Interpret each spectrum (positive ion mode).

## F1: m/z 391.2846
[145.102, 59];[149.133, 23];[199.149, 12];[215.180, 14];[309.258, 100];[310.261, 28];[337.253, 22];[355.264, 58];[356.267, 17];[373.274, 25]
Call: Putatively 12-Ketolithocholic acid (C24H38O4, [M+H]+): CC(CCC(=O)O)C1CCC2C3CCC4CC(O)CCC4(C)C3CC(=O)C12C. Compound class: Lipids and lipid-like molecules / Steroids and steroid derivatives. Retention 281 s.

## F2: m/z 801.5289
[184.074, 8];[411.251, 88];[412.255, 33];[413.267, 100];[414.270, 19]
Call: Not annotated. Retention 287 s.

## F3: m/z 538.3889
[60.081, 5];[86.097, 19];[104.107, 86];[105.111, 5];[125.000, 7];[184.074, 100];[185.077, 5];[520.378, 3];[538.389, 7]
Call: Lipid: LPC 19:0 (C27H56NO7P, [M+H]+). Retention 329 s.

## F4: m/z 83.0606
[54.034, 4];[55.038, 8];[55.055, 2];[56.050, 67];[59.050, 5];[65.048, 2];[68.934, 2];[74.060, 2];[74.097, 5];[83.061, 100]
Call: Ion C4H7N2+, likely [M+H]+ of C4H6N2; structure open. Retention 348 s.
Possible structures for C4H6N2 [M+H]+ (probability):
- 0.18 1-Methylimidazole, Cn1ccnc1
- 0.07 4-methylimidazole, Cc1cnc[nH]1
- 0.75 not listed

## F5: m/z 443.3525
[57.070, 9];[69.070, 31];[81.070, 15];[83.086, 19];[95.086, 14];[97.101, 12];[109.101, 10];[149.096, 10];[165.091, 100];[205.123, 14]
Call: Composition C29H47O3+; not identified further. Likely class: Prenol lipids. Retention 341 s.

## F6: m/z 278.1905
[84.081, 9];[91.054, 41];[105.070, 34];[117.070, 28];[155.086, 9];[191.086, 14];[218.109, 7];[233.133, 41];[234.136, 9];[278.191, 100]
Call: [M+H]+ of Amitriptyline (C20H23N); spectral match. CN(C)CCC=C1c2ccccc2CCc2ccccc21. Class: Dibenzocycloheptenes. Retention 267 s.

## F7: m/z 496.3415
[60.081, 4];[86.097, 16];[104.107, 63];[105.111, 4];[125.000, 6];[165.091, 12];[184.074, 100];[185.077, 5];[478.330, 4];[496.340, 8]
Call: Fragments are those of a lysophosphatidylcholine. Mass fits LPC 16:0, C24H50NO7P, as [M+H]+. Retention 287 s.

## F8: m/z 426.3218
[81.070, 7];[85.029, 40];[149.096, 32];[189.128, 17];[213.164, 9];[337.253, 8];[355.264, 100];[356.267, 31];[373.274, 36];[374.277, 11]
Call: Formula C24H40O5, ion [M+NH4]+. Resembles cholic acid (CC(CCC(=O)O)C1CCC2C3C(O)CC4CC(O)CCC4(C)C3CC(O)C12C) but not peak for peak; possibly an isomer. Belongs to Lipids and lipid-like molecules > Steroids and steroid derivatives. Retention 277 s.

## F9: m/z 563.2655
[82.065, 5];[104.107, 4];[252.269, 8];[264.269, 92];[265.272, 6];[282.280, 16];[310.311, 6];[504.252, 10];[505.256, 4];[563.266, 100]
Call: Unassigned. Retention 342 s.

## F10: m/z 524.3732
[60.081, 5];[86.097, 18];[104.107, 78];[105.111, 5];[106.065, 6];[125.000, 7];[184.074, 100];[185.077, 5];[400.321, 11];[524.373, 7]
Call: [M+H]+ of LPC 18:0, C26H54NO7P (rule-based lipid annotation). Retention 350 s.

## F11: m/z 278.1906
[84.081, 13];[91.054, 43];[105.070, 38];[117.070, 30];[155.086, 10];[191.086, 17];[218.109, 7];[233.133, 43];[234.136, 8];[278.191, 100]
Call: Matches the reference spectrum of Amitriptyline. Formula C20H23N, ion [M+H]+, structure CN(C)CCC=C1c2ccccc2CCc2ccccc21. Class: Benzenoids / Dibenzocycloheptenes. Retention 287 s.

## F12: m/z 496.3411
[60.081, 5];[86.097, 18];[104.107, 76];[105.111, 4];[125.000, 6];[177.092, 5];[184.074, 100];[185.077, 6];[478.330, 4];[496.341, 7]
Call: LPC 16:0, C24H50NO7P, [M+H]+; lysophosphatidylcholine by its class-specific fragments. Retention 346 s.

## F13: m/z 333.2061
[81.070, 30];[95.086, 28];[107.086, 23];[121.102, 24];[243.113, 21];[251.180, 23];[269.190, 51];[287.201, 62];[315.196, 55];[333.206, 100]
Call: Composition C20H29O4+; not identified further. Retention 263 s.

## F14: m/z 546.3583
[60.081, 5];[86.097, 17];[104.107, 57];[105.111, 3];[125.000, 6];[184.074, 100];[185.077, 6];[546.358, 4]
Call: [M+H]+ of LPC 20:3, C28H52NO7P (rule-based lipid annotation). Retention 305 s.

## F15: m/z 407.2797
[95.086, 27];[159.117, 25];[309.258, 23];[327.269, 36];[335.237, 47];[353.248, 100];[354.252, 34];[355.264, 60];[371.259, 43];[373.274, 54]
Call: Level 3: C24H38O5 | [M+H]+ | CC12CCC3C(C(=O)C(O)C4CC(O)CCC43C)C1CCC2C(C)CCC(=O)O or isomer. Retention 271 s.

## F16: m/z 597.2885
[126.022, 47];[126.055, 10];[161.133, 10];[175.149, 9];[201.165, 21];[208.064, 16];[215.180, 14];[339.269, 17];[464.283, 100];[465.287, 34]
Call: [M+NH4]+ of C26H45NO9S2: Taurochenodeoxycholic acid 3-sulfate, CC(CCC(=O)NCCS(=O)(=O)O)C1CCC2C3C(O)CC4CC(OS(=O)(=O)O)CCC4(C)C3CCC12C, or an isomer much like it. Likely class: Steroids and steroid derivatives. Retention 259 s.
Possible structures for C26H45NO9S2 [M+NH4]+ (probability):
- 0.38 Taurochenodeoxycholic acid 3-sulfate, CC(CCC(=O)NCCS(=O)(=O)O)C1CCC2C3C(O)CC4CC(OS(=O)(=O)O)CCC4(C)C3CCC12C
- 0.12 Taurochenodeoxycholic acid 7-sulfate, CC(CCC(=O)NCCS(=O)(=O)O)C1CCC2C3C(OS(=O)(=O)O)CC4CC(O)CCC4(C)C3CCC12C
- 0.09 taurodeoxycholic acid 3-sulfate, CC(CCC(=O)NCCS(=O)(=O)O)C1CCC2C3CCC4CC(OS(=O)(=O)O)CCC4(C)C3CC(O)C12C
- 0.41 not listed

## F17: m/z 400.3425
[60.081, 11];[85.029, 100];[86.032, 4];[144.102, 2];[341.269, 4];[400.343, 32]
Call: Composition C23H46NO4+; not identified further. Likely class: Fatty Acyls. Retention 320 s.

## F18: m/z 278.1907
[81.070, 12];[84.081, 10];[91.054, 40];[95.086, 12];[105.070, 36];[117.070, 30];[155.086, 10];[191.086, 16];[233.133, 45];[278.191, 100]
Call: Formula C20H23N, ion [M+H]+. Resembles Amitriptyline (CN(C)CCC=C1c2ccccc2CCc2ccccc21) but not peak for peak; possibly an isomer. (Benzenoids > Dibenzocycloheptenes). Retention 330 s.

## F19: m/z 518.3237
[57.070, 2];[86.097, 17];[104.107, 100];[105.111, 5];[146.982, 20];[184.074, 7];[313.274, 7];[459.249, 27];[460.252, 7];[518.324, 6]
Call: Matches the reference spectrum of LPC 16:0: C24H50NO7P, ion [M+Na]+. Class: lysophosphatidylcholine. Retention 317 s.

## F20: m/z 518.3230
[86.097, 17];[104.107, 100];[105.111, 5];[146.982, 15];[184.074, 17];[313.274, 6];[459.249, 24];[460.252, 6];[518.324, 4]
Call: Lipid LPC 16:0 (C24H50NO7P, [M+Na]+), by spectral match. Belongs to lysophosphatidylcholine. Retention 306 s.

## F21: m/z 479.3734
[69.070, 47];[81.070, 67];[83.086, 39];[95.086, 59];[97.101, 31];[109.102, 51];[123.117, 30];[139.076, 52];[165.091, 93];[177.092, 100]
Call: Formula C29H50O5 ([M+H]+), rings plus double bonds: 5. No structure assigned. Retention 343 s.

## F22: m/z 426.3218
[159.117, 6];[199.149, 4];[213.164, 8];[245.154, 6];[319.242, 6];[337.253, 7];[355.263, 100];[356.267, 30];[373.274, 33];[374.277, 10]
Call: Putatively cholic acid (C24H40O5, [M+NH4]+): CC(CCC(=O)O)C1CCC2C3C(O)CC4CC(O)CCC4(C)C3CC(O)C12C. Class: Lipids and lipid-like molecules / Steroids and steroid derivatives. Retention 256 s.

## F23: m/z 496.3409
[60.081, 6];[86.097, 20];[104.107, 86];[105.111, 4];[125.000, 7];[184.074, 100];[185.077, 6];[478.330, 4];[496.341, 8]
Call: [M+H]+ of LPC 16:0, C24H50NO7P (rule-based lipid annotation). Retention 313 s.

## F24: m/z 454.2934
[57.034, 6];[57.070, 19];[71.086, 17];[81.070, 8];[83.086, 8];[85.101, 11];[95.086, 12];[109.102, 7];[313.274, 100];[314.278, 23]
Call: Fragments are those of a lysophosphatidylethanolamine. Mass fits LPE 16:0, C21H44NO7P, as [M+H]+. Retention 302 s.

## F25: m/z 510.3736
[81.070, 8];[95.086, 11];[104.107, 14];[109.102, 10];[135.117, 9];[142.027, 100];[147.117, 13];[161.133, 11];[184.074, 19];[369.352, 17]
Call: Composition C29H53NO4P+; not identified further. Likely class: Steroids and steroid derivatives. Retention 299 s.

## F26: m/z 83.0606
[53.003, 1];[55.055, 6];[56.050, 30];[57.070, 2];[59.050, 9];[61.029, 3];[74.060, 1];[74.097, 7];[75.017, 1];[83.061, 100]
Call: Composition C4H7N2+; not identified further. Likely class: Azoles. May be an in-source fragment. Retention 337 s.

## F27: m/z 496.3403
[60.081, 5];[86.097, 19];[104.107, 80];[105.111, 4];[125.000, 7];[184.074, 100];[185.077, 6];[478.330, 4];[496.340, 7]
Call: Fragments are those of a lysophosphatidylcholine. Mass fits LPC 16:0, C24H50NO7P, as [M+H]+. Retention 335 s.

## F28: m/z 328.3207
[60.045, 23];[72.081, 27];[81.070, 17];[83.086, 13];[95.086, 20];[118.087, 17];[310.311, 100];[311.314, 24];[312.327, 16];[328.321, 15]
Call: Ion C20H42NO2+, likely [M+H]+ of C20H41NO2; structure open. Retention 330 s.

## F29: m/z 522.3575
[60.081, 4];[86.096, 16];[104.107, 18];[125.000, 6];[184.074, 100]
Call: Lipid: LPC 18:1 (C26H52NO7P, [M+H]+). Retention 318 s.

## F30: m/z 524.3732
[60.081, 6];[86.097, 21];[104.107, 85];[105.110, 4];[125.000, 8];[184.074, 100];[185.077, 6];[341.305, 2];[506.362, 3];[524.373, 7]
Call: Lipid: LPC 18:0 (C26H54NO7P, [M+H]+). Retention 329 s.

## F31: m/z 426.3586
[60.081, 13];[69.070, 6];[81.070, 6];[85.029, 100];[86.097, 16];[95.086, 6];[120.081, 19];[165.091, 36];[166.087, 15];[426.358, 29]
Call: acylcarnitine; CAR 18:1; C25H47NO4; [M+H]+. Retention 336 s.

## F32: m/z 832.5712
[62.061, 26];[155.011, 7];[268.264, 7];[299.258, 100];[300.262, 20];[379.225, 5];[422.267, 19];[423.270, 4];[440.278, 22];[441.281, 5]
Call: Unassigned. Retention 297 s.

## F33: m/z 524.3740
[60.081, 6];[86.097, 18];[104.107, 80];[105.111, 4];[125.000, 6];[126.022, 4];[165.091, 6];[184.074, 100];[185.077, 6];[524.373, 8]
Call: [M+H]+ of LPC 18:0, C26H54NO7P; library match, given at the level the spectrum supports. Compound class: lysophosphatidylcholine. Retention 291 s.

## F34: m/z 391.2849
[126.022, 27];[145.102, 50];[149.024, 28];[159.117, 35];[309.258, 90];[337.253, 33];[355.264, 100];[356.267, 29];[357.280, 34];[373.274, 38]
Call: C24H38O4, seen as [M+H]+. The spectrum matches 12-Ketolithocholic acid, CC(CCC(=O)O)C1CCC2C3CCC4CC(O)CCC4(C)C3CC(=O)C12C (MSI level 2). Compound class: Lipids and lipid-like molecules > Steroids and steroid derivatives. Retention 303 s.

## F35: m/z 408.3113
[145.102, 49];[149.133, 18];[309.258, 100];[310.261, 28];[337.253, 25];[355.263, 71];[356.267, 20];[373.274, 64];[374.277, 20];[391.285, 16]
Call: Level 3: C24H38O4 | [M+NH4]+ | 12-Ketolithocholic acid or isomer | C1CC2C(CC(=O)C3(C)C(C(C)CCC(=O)O)CCC23)C2(C)CCC(O)CC12. Class: Steroids and steroid derivatives. Retention 280 s.

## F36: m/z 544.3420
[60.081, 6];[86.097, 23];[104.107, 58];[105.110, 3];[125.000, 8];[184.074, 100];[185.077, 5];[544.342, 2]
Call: Level 3: LPC 20:4 | C28H50NO7P | [M+H]+. Retention 300 s.

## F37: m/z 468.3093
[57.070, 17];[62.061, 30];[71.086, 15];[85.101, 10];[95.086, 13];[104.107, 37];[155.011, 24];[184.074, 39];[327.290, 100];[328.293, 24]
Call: Composition C22H47NO7P+; not identified further. Likely class: Glycerophospholipids. Retention 315 s.

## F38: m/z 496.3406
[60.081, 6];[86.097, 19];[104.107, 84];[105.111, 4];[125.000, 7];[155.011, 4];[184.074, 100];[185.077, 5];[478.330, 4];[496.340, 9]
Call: Lipid: LPC 16:0 (C24H50NO7P, [M+H]+). Retention 324 s.

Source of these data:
Organism or sample type: Mus musculus
MS platform: Q-Exactive
Preparation in this study: Fecal extracts analysed on Vanquish UHPLC with Q Exactive MS, Kinetex C18 column (50x2 mm, 1.7 um); features detected with MZmine 4.2 and feature-based molecular networking.
Genotype: Apoe knockout
Material: feces
Data set: ApoEKO IHC mousegut
